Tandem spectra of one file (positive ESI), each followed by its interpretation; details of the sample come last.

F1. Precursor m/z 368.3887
[368.3889,100] (precursor) | [312.3262,18] (C20H42NO+) |
[130.1587,14] (C8H20N+) | [256.2645,6] (C16H34NO+) |
[313.3285,4] | [131.1616,2] |
[237.1105,2] | [123.0421,2] |
[257.2667,1] | [209.0784,1] |
[137.0573,1] | [88.0762,1] (C4H10NO+) |
[179.0693,1] | [109.1005,1] (C8H13+) |
[165.0524,1] | [366.3734,1] |
[183.0626,1] | [144.1391,1] |
[200.1999,1] | [95.0853,1] |
[255.1212,1] | [223.0945,1]
Result: Ion C24H50NO+, likely [M+H]+ of C24H49NO; structure open. Eluted at 10.5 min.
Candidates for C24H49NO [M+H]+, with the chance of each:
  29% N,N-dibutylhexadecanamide, CCCCCCCCCCCCCCCC(=O)N(CCCC)CCCC
  10% CCCCCCCCCCCCCCCC(=O)N(CC(C)C)CC(C)C (in silico)
  61% none of these

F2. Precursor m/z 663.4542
[495.2664,100] (C30H40O4P+) | [551.3286,58] (C34H48O4P+) |
[439.2037,36] (C26H32O4P+) | [496.2699,33] |
[607.3914,30] (C38H56O4P+) | [552.3318,21] |
[608.3948,13] | [663.4541,10] (precursor) |
[440.2079,10] | [383.1415,9] (C22H24O4P+) |
[497.2722,6] | [553.3356,4] |
[609.3967,3] | [384.1441,2] |
[363.1735,1] | [441.2101,1] |
[327.0781,1] (C18H16O4P+) | [307.1097,1]
Result: [M+H]+, C42H63O4P, CC(C)(C)c1ccc(OP(=O)(Oc2ccc(C(C)(C)C)cc2C(C)(C)C)Oc2ccc(C(C)(C)C)cc2C(C)(C)C)c(C(C)(C)C)c1, Tris(2,4-di-tert-butylphenyl)phosphate [level 2] A positional isomer or stereoisomer could give the same spectrum. Eluted at 11.6 min.

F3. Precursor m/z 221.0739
[221.0739,100] (precursor) | [177.0478,83] (C9H9N2S+) |
[150.0366,38] (C8H8NS+) | [136.0213,22] (C7H6NS+ from *c1nc2ccccc2s1) |
[109.0105,13] | [178.0504,9] |
[175.0318,5] (C9H7N2S+) | [117.0574,5] |
[151.0369,4] | [179.0435,3] |
[124.0209,3] (C6H6NS+) | [203.0643,3] (C11H11N2S+) |
[163.0324,2] (C8H7N2S+) | [152.0333,2] |
[137.0235,2] | [219.0585,2] |
[149.0268,2] | [176.0382,1] |
[189.0470,1] (C10H9N2S+) | [190.0545,1] |
[135.0132,1] | [144.0666,1]
Result: 2-(4-Morpholinyl)benzothiazole, C11H12N2OS, [M+H]+, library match (level 2). SMILES c1ccc2sc(N3CCOCC3)nc2c1. Class: Benzothiazoles. Eluted at 4.7 min.

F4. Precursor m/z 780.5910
[184.0729,100] (C5H15NO4P+) | [389.3041,35] (C25H41O3+) |
[390.3084,11] | [392.2923,6] |
[185.0765,4] | [639.5725,3] |
[307.2998,3] | [123.0404,3] |
[197.0779,3] | [137.0567,3] |
[780.5945,3] (precursor) | [146.9804,2] |
[253.1038,2] | [86.0964,2] |
[397.1813,2] | [294.3175,2] |
[223.0955,2] | [599.5079,2] |
[181.0834,2] | [237.1091,2] |
[97.0649,2] | [295.1510,2]
Result: The ion is C45H83NO7P+. Class: Glycerophospholipids. Eluted at 9.7 min.

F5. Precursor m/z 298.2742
[88.0757,100] (C4H10NO+) | [298.2744,57] (precursor) |
[95.0856,12] (C7H11+) | [70.0651,5] |
[85.1009,5] (C6H13+) | [89.0776,5] |
[81.0690,4] (C6H9+) | [109.1002,4] (C8H13+) |
[123.0795,4] | [123.1168,3] (C9H15+) |
[137.0958,3] | [71.0857,2] |
[211.2075,2] | [97.0648,2] |
[69.0693,2] | [209.0749,1] |
[111.0802,1] | [137.1311,1] |
[121.1023,1] | [147.1152,1] |
[133.1002,1] | [97.1032,1]
Result: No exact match. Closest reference: Val-C14:0, CCCCCCCCCCCCCC(=O)NC(C(=O)O)C(C)C ([M+H]+ 328.2846), shifted by -30.0106 (-CH2O). So [M+H]+ of C18H35NO2. The formula is firmer than the structure. Eluted at 8.1 min.

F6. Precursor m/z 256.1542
[137.0956,100] (C9H13O+) | [179.1052,29] |
[139.0743,22] | [123.0806,21] |
[97.0645,14] (C6H9O+) | [111.0800,12] (C7H11O+) |
[138.0974,12] | [109.1004,12] (C8H13+) |
[98.0615,11] | [149.0945,9] |
[111.0436,8] (C6H7O2+) | [139.1111,8] (C9H15O+) |
[122.0735,8] | [122.0965,8] (C8H12N+) |
[121.0978,8] | [95.0858,8] (C7H11+) |
[177.0908,8] (C11H13O2+) | [105.0702,8] (C8H9+) |
[180.1108,7] | [99.0451,7] |
[119.0863,6] (C9H11+) | [91.0551,6] (C7H7+)
Result: The ion is C13H22NO4+. Eluted at 11.4 min.

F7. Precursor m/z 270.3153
[270.3158,100] (precursor) | [186.2221,48] (C12H28N+) |
[254.2494,12] | [148.0865,6] |
[191.0009,6] | [102.1283,6] (C6H16N+) |
[116.9695,6] | [174.9878,6] |
[97.0653,5] | [187.2224,5] |
[184.2067,5] (C12H26N+) | [218.8714,4] |
[142.9787,3] | [186.9678,3] |
[97.9696,3] | [199.0027,3] |
[137.0949,3] | [172.9894,3] |
[123.0917,3] | [109.0655,3] |
[81.0712,2] | [95.0855,2]
Result: The ion is C18H40N+. Eluted at 13.2 min.

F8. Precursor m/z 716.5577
[339.2886,100] (C21H39O3+) | [184.0730,85] (C5H15NO4P+) |
[325.2729,48] (C20H37O3+) | [123.0412,24] |
[197.0794,23] | [209.0785,22] |
[340.2958,22] | [341.1571,18] |
[326.2781,14] | [575.5377,13] (C38H71O3+) |
[195.0988,12] | [295.1516,12] |
[385.1855,12] | [237.1093,12] |
[323.1465,12] | [401.1765,12] |
[137.0570,11] | [181.0844,11] |
[345.1515,11] | [329.1543,11] |
[223.0951,11] | [383.1699,10]
Result: The ion is C40H79NO7P+. Class: Glycerophospholipids. Eluted at 9.2 min.

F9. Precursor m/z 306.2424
[219.1741,100] (C15H23O+) | [220.1781,15] |
[203.1434,14] (C14H19O+) | [204.1454,3] |
[221.1810,1] | [161.1320,1] |
[119.0843,1]
Result: The ion is C19H32NO2+. Class: Benzene and substituted derivatives. Eluted at 5.1 min.

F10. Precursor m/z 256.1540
[137.0961,100] (C9H13O+) | [139.0760,33] (C8H11O2+) |
[179.1064,28] (C11H15O2+) | [109.1020,26] (C8H13+) |
[95.0853,20] (C7H11+) | [123.0802,18] |
[98.0597,17] (C5H8NO+) | [111.0811,13] (C7H11O+) |
[107.0869,13] | [122.0741,13] |
[124.0825,9] | [133.0992,7] |
[121.1009,7] (C9H13+) | [93.0707,7] (C7H9+) |
[138.0999,7] | [97.0651,7] (C6H9O+) |
[159.1172,6] (C12H15+) | [100.0768,6] |
[177.0917,6] (C11H13O2+) | [159.0804,6] (C11H11O+) |
[119.0857,6] (C9H11+) | [111.0417,5]
Result: The ion is C13H22NO4+. Eluted at 11.9 min.

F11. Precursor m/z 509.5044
[282.2791,100] (C18H36NO+) | [254.2476,87] (C16H32NO+) |
[283.2820,21] | [310.3090,19] (C20H40NO+) |
[255.2504,18] | [281.2963,18] (C18H37N2+) |
[226.2166,17] (C14H28NO+) | [271.2742,14] (C16H35N2O+) |
[253.2645,14] (C16H33N2+) | [299.3063,11] (C18H39N2O+) |
[123.0414,10] | [267.1206,10] |
[209.0780,8] | [109.1001,7] |
[507.3228,6] | [195.0987,6] |
[123.0807,6] | [124.0843,5] |
[307.1526,5] | [311.3153,5] |
[193.0842,5] | [113.0589,5] (C6H9O2+)
Result: Ion C32H65N2O2+, likely [M+H]+ of C32H64N2O2; structure open. Eluted at 11.1 min.
Candidates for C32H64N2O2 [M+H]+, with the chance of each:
  50% N-[2-(tetradecanoylamino)ethyl]hexadecanamide, CCCCCCCCCCCCCCCC(=O)NCCNC(=O)CCCCCCCCCCCCC
  50% none of these

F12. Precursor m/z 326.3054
[88.0756,100] (C4H10NO+) | [326.3053,81] (precursor) |
[95.0857,7] (C7H11+) | [85.1010,5] (C6H13+) |
[70.0652,4] (C4H8N+) | [89.0782,4] |
[109.1009,3] | [71.0856,3] |
[81.0703,2] | [239.2348,2] |
[97.1013,2] | [83.0855,1]
Result: The ion is C20H40NO2+. Eluted at 8.9 min.

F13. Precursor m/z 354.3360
[354.3365,100] (precursor) | [88.0759,89] (C4H10NO+) |
[89.0785,7] | [95.0853,6] (C7H11+) |
[109.1005,4] (C8H13+) | [85.0992,3] |
[70.0658,3] | [123.0796,3] |
[123.1161,3] | [193.0850,3] |
[223.0922,3] | [123.0419,2] |
[209.0798,2] | [99.0637,2] |
[197.0807,2] | [83.0856,2] |
[121.0624,2] | [137.1320,2] |
[97.1014,1] | [237.1109,1] |
[179.1066,1] | [137.0934,1]
Result: Ion C22H44NO2+, likely [M+H]+ of C22H43NO2; structure open. Eluted at 9.5 min.
Candidates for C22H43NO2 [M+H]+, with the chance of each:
  27% 1-morpholin-4-yloctadecan-1-one, CCCCCCCCCCCCCCCCCC(=O)N1CCOCC1
  73% none of these

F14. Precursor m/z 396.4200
[396.4199,100] (precursor) | [340.3571,14] (C22H46NO+) |
[130.1588,12] (C8H20N+) | [284.2947,4] (C18H38NO+) |
[341.3614,3] | [131.1621,1] |
[285.2979,1] | [209.0777,1]
Result: Ion C26H54NO+, likely [M+H]+ of C26H53NO; structure open. Class: Fatty Acyls. Eluted at 11.1 min.
Candidates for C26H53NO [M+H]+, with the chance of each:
  24% N,N-dibutyloctadecanamide, CCCCCCCCCCCCCCCCCC(=O)N(CCCC)CCCC
  21% N,N-bis(2-methylpropyl)octadecanamide, CCCCCCCCCCCCCCCCCC(=O)N(CC(C)C)CC(C)C
  4% N,N-di(butan-2-yl)octadecanamide, CCCCCCCCCCCCCCCCCC(=O)N(C(C)CC)C(C)CC
  51% none of these

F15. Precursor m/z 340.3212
[88.0757,100] (C4H10NO+) | [340.3209,82] (precursor) |
[209.0779,8] | [109.1011,8] (C8H13+) |
[95.0855,8] (C7H11+) | [85.1009,7] (C6H13+) |
[123.0831,5] | [123.1174,4] (C9H15+) |
[70.0645,4] | [123.0432,3] |
[137.0974,3] | [89.0786,3] |
[81.0693,3] | [119.0858,3] |
[197.0781,3] | [107.0854,3] |
[181.0822,3] | [139.0745,3] |
[109.0625,3] | [165.0500,2] |
[211.0935,2] | [71.0842,2]
Result: Ion C21H42NO2+, likely [M+H]+ of C21H41NO2; structure open. Eluted at 9.2 min.
Candidates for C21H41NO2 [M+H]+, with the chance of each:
  28% 1-morpholin-4-ylheptadecan-1-one, CCCCCCCCCCCCCCCCC(=O)N1CCOCC1
  72% none of these

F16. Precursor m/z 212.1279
[110.0964,100] (C7H12N+) | [96.0809,64] (C6H10N+) |
[111.0802,64] (C7H11O+) | [112.0758,47] (C6H10NO+) |
[93.0705,27] (C7H9+) | [152.1071,24] (C9H14NO+) |
[91.0543,16] (C7H7+) | [153.0911,15] (C9H13O2+) |
[135.0800,15] (C9H11O+) | [94.0657,15] (C6H8N+) |
[137.0973,13] | [95.0722,12] |
[154.0869,10] (C8H12NO2+) | [170.1169,10] (C9H16NO2+) |
[95.0493,9] (C6H7O+) | [97.0639,9] (C6H9O+) |
[113.0597,9] (C6H9O2+) | [212.1269,8] (precursor) |
[151.0706,6] | [98.0974,6] |
[108.0803,6] (C7H10N+) | [125.0966,6] (C8H13O+)
Result: The ion is C11H18NO3+. Eluted at 13.1 min.

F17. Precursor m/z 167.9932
[167.9932,100] (precursor) | [135.0132,98] (C7H5NS+•) |
[136.0202,37] | [124.0212,31] (C6H6NS+) |
[109.0104,26] (C6H5S+) | [110.0174,9] |
[92.0495,8] (C6H6N+) | [134.0055,7] (C7H4NS+) |
[108.0025,6] | [65.0396,3] |
[137.0137,3] | [80.0492,2] |
[90.0329,2] (C6H4N+) | [140.9827,2] (C6H5S2+) |
[125.0234,2] | [77.0383,2] (C6H5+ phenyl) |
[126.0171,2] | [122.0052,1] |
[138.0159,1] | [84.9596,1] |
[97.0102,1] (C5H5S+) | [111.0207,1]
Result: Putatively 2-Mercaptobenzothiazole (C7H5NS2, [M+H]+): S=c1[nH]c2ccccc2s1 Isomers are not excluded. (Organoheterocyclic compounds / Benzothiazoles). Eluted at 4.4 min.

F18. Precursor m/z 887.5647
[627.5339,100] (C41H71O4+) | [628.5403,37] (C41H72O4+•) |
[341.3037,36] (C21H41O3+) | [203.1781,8] (C15H23+) |
[197.0795,7] | [629.5411,6] |
[137.0563,6] | [342.3069,5] |
[267.2663,5] | [209.0788,4] |
[415.1910,4] (C27H27O4+) | [181.0868,4] |
[269.2255,4] | [459.2140,3] |
[395.3177,3] | [457.2023,3] |
[195.1022,3] | [483.2160,3] |
[487.2153,3] | [239.0921,3] |
[123.0432,3] | [279.1203,3]
Result: Ion C47H84O13P+, likely [M+H]+ of C47H83O13P; structure open. Class: Glycerophospholipids. Eluted at 8.8 min.

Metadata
Source given for the study: food metagenome
Mass spectrometer: maXis
Run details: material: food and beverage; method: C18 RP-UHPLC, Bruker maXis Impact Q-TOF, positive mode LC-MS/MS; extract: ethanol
Project: Global Foodomics dataset 3500
Accession: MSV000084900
